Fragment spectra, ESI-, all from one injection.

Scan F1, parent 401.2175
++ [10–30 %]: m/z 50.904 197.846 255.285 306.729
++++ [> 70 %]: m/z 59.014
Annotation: The ion is C20H33O8-. Confidence 0.90. tR 883 s. Energy setting: 30.
Peaks:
59.014 C2H3O2-

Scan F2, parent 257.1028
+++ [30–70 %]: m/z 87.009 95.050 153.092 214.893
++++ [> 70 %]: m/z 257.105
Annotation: The ion is C12H17O6-. Confidence 0.92. tR 883 s. Energy setting: 30.
Peaks:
87.009 C3H3O3- (loss of C9H14O3)
95.050 C6H7O- (loss of C6H10O5)
153.092 C9H13O2- (loss of C3H4O4)
257.105 precursor

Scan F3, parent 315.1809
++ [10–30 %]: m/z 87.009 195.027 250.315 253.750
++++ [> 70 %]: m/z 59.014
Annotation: The ion is C16H27O6-. Confidence 0.97. tR 883 s. Energy setting: 30.
Peaks:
59.014 C2H3O2-
87.009 C3H3O3-

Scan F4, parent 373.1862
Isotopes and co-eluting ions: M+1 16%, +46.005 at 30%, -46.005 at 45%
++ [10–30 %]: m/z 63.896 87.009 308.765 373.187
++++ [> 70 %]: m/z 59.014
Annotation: The ion is C18H29O8-. Confidence 0.97. tR 883 s. Energy setting: 30.
Peaks:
59.014 C2H3O2-
87.009 C3H3O3-
373.187 precursor

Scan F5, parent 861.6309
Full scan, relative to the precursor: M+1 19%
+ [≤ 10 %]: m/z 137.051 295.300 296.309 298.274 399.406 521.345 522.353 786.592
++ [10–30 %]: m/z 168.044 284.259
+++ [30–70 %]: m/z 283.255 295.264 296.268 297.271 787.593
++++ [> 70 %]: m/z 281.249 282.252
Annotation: Unassigned. tR 882 s. Energy setting: 30.

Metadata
Organism or sample type: Caenorhabditis elegans
MS platform: Thermo Orbitrap ID-X Tribrid
Genotype: wild type
Method: negative mode lipidomics, C18
Material: whole worms (day 1 adults)
Time: day 1 adult
Medium: NGM plates with OP50, 51 mM NaCl
Sample metadata: sample source: C.Elegans tissue
Dataset: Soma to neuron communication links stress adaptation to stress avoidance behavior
